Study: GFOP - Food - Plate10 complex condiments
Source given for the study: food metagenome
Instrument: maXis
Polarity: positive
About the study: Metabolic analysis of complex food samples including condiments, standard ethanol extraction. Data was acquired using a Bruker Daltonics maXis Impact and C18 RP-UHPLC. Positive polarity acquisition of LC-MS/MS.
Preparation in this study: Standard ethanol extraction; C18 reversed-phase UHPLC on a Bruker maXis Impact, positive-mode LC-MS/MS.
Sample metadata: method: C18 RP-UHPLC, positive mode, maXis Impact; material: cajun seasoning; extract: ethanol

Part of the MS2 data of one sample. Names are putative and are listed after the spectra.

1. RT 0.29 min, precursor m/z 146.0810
67.0430:5 82.0656:100[C5H8N+ loss of CH2O2 + H2O] 83.0678:7 84.0813:6[C5H10N+ loss of CH2O3] 100.0762:79[C5H10NO+ loss of CH2O2] 144.1007:6 146.0810:11[C6H12NO3+ (precursor)]
2. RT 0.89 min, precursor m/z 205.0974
91.0543:8[C7H7+] 115.0522:17 116.0638:2 117.0568:16[C8H7N+•] 118.0654:100[C8H8N+ loss of C3H5NO2] 119.0688:9 128.0513:2 130.0652:20[C9H8N+ indolylmethyl (quinolinium)] 131.0707:5 132.0811:32[C9H10N+ loss of C2H3NO2] 133.0837:3 142.0656:29[C10H8N+ loss of CH5NO2] 143.0727:48[C10H9N+•] 144.0793:31 145.0827:2 146.0599:79[C9H8NO+ loss of C2H5NO] 147.0617:12 155.0608:4 159.0910:22[C10H11N2+ tryptophan immonium] 160.0771:2 170.0593:20[C11H8NO+ loss of H2O + NH3] 188.0711:17[C11H10NO2+ loss of NH3]
3. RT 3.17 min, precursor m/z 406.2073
85.0286:10[C4H5O2+] 85.0645:13[C5H9O+] 99.0439:9[C5H7O2+] 105.0711:8 107.0848:14[C8H11+] 111.0430:8 119.0874:8 121.0974:11 123.0807:13[C8H11O+] 125.0599:8[C7H9O2+] 127.0389:8[C6H7O3+] 131.0857:43[C10H11+] 132.0881:8 135.1139:8 145.1031:22 147.0801:10[C10H11O+] 149.0964:100[C10H13O+] 150.1013:8 151.0755:9[C9H11O2+] 153.0555:7[C8H9O3+] 163.1106:23 164.1125:10 165.0908:13[C10H13O2+] 167.1084:50 173.0903:8 174.0991:8 191.1067:95[C12H15O2+] 192.1111:8 193.0613:8 197.1150:8 207.1394:10 209.1172:98[C12H17O3+] 210.1213:11 214.0600:6 227.1304:50[C15H17NO+•] 367.1064:12
4. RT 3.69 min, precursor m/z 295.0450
89.0382:3 107.0483:3 117.0337:9[C8H5O+] 135.0439:21[C8H7O2+] 136.0478:4 137.0616:5 145.0280:15[C9H5O2+] 146.0312:3 163.0391:100[C9H7O3+] 164.0407:12 218.9953:4 273.0273:4
5. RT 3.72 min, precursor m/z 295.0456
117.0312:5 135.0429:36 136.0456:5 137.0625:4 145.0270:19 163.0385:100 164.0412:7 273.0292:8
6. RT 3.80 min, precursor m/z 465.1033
97.0278:1 127.0405:1 145.0476:1 287.0559:12[C15H11O6+] 288.0574:2 302.9760:1 303.0497:100[C15H11O7+] 304.0508:12 305.0521:2 463.2080:1
7. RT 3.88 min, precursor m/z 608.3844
89.0600:57[C4H9O2+] 133.0863:100[C6H13O3+] 134.0902:11 177.1125:42[C8H17O4+] 178.1179:6 221.1373:11 303.0488:11 591.3607:30 592.3568:9 593.3610:8 608.3820:16[C26H58NO14+ (precursor)]
8. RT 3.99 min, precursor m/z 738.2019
135.0449:7[C8H7O2+] 139.0376:8 145.0278:4[C9H5O2+] 163.0391:100[C9H7O3+] 164.0428:12 181.0504:13[C9H9O4+] 183.0573:2 245.0826:2 295.0608:29[C17H11O5+] 296.0648:7 297.0701:3 325.0688:5 343.0812:5[C18H15O7+] 383.0729:4 561.1038:6[C29H21O12+] 563.1196:11[C29H23O12+] 644.0143:3
9. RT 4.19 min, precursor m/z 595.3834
115.0736:9 127.0402:10 133.0877:7 145.0474:8 161.1339:18 253.1956:10[C19H25+] 271.2063:11[C19H27O+] 289.2174:100[C19H29O2+] 290.2206:23 433.2817:5 433.3326:20[C27H45O4+] 595.3797:10[C33H55O9+ (precursor)]
10. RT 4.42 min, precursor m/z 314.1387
77.0392:1 89.0387:1[C7H5+] 91.0548:3[C7H7+ benzyl/tropylium] 92.0503:2 93.0696:4[C7H9+] 103.0542:8[C8H7+] 105.0446:3 108.0454:2 117.0331:16[C8H5O+] 118.0364:1 121.0649:64[C8H9O+] 122.0688:4 134.0362:1 135.0480:1 145.0283:74[C9H5O2+] 146.0324:7 149.0595:16[C9H9O2+] 154.0621:1 156.0143:2 156.0765:7 157.0162:2 157.0783:3 177.0548:100[C10H9O3+ feruloyl acylium] 178.0574:10 179.0631:1 194.0843:2 254.0546:1 282.0513:3 300.0630:1 312.0807:1 314.1403:4[C18H20NO4+ (precursor)]
11. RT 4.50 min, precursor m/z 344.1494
89.0403:4 117.0328:16[C8H5O+] 118.0378:3 119.0494:7[C8H7O+] 137.0591:3 145.0281:73[C9H5O2+] 146.0311:7 149.0602:14[C9H9O2+] 151.0758:23[C9H11O2+] 177.0540:100[C10H9O3+] 178.0599:9 284.0685:11 300.1998:3 312.0638:7 330.0741:3
12. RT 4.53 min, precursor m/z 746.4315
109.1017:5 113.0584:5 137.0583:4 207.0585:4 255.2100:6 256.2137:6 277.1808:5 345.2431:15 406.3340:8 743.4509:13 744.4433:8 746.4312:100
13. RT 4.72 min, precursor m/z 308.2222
122.0598:7[C7H8NO+] 136.0769:6 178.1237:3 179.1310:14[C11H17NO+•] 192.1333:4 262.2159:8[C17H28NO+ loss of CH2O2] 263.2223:3 290.2116:73[C18H28NO2+ loss of H2O] 291.2141:13 308.2235:100[C18H30NO3+ (precursor)]
14. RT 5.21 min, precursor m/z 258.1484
107.0495:17[C7H7O+] 108.0539:4 112.0755:5[C6H10NO+] 115.0550:4[C9H7+] 117.0699:20[C9H9+] 127.0567:4 131.0485:12[C9H7O+] 145.0647:31[C10H9O+] 146.0672:5 151.0959:4 152.1088:8 155.0601:34 173.0598:100[C11H9O2+ loss of C5H11N] 174.0653:8 258.1496:14[C16H20NO2+ (precursor)]
15. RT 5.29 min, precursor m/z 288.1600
69.0713:2 94.0406:1 95.0848:1 112.0753:1 115.0537:12[C9H7+] 119.0849:3 122.0369:3 123.1170:1 131.0490:2 133.0618:2 133.1018:3 137.0594:38[C8H9O2+] 138.0612:2 143.0486:14[C10H7O+] 144.0586:4 147.0818:1 148.0854:2 151.1022:3 152.1074:5[C9H14NO+] 160.0518:8 161.0593:6[C10H9O2+] 171.0438:16[C11H7O2+] 172.0495:5 175.0760:9[C11H11O2+] 176.0836:3 185.0988:2 188.0452:7 189.0519:2 202.1054:2 203.0707:100[C12H11O3+ loss of C5H11N] 204.0735:9 288.1575:11[C17H22NO3+ (precursor)]
16. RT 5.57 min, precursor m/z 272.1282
98.0602:3[C5H8NO+] 115.0541:28[C9H7+] 116.0577:2 117.0699:2[C9H9+] 135.0438:52[C8H7O2+] 136.0479:4 136.0756:1[C8H10NO+] 137.0825:3 143.0491:32[C10H7O+] 144.0531:3 145.0613:1 155.0605:1 159.0443:7[C10H7O2+] 171.0441:25[C11H7O2+] 172.0471:2 173.0594:10[C11H9O2+ loss of C5H9NO] 201.0547:100[C12H9O3+ loss of C4H9N] 202.0585:10 203.0627:1 272.1284:15[C16H18NO3+ (precursor)]
17. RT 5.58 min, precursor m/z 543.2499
135.0442:4[C8H7O2+] 173.0598:2 201.0552:23[C12H9O3+] 202.0558:3 272.1281:100[C16H18NO3+] 273.1319:22 274.1344:2
18. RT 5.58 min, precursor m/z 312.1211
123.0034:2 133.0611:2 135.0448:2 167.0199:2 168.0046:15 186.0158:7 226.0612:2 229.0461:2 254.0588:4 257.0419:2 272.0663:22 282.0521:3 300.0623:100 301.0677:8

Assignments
1 (146.0810): Ion C6H12NO3+, likely [M+H]+ of C6H11NO3; structure open. Class: Carboxylic acids and derivatives.
Possible structures for C6H11NO3 [M+H]+ (probability): CN1CC(O)CC1C(=O)O, p=30% | O=C(O)C1CCC(O)CN1, p=9% | something else, p=61%
2 (205.0974): Putatively Tryptophan (C11H12N2O2, [M+H]+): NC(Cc1c[nH]c2ccccc12)C(=O)O Isomers are not excluded.
3 (406.2073): Ion formula C18H32NO9+; adduct and structure open.
4 (295.0450): Ion formula C13H11O8+; adduct and structure open. Class: Cinnamic acids and derivatives.
5 (295.0456): Unassigned.
6 (465.1033): Ion formula C21H21O12+; adduct and structure open.
7 (608.3844): Level 3: C26H54O14 | [M+NH4]+ | HO-PEG13-OH or isomer | C(COCCOCCO)OCCOCCOCCOCCOCCOCCOCCOCCOCCOCCO
8 (738.2019): Ion C36H36NO16+, likely [M+NH4]+ of C36H32O16; structure open.
Possible structures for C36H32O16 [M+NH4]+ (probability): O=C(O)C(Cc1ccc(O)c(O)c1)OC(=O)C1C(c2ccc(O)c(O)c2)C(C(=O)OC(Cc2ccc(O)c(O)c2)C(=O)O)C1c1ccc(O)c(O)c1, p=18% | Sagerinic acid, O=C(O)C(Cc1ccc(O)c(O)c1)OC(=O)C1C(C(=O)OC(Cc2ccc(O)c(O)c2)C(=O)O)C(c2ccc(O)c(O)c2)C1c1ccc(O)c(O)c1, p=15% | something else, p=67%
9 (595.3834): Ion C33H55O9+, likely [M+H]+ of C33H54O9; structure open. Class: Steroids and steroid derivatives.
10 (314.1387): feruloyltyramine, C18H19NO4, [M+H]+, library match (level 2). SMILES COc1cc(C=CC(=O)NCCc2ccc(O)cc2)ccc1O
11 (344.1494): C19H21NO5, seen as [M+H]+. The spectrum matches n-feruloyl-3-methoxytyramine, COc1cc(C=CC(O)=NCCc2ccc(O)c(OC)c2)ccc1O (MSI level 2). Stereochemistry is not determined.
12 (746.4315): Unknown.
13 (308.2222): Ion C18H30NO3+, likely [M+H]+ of C18H29NO3; structure open. Class: Pyridines and derivatives.
14 (258.1484): Ion formula C16H20NO2+; adduct and structure open.
15 (288.1600): Ion formula C17H22NO3+; adduct and structure open. Class: Phenols.
16 (272.1282): Putatively Piperyline (C16H17NO3, [M+H]+): O=C(C=CC=Cc1ccc2c(c1)OCO2)N1CCCC1
17 (543.2499): Ion formula C32H35N2O6+; adduct and structure open.
18 (312.1211): Unassigned.
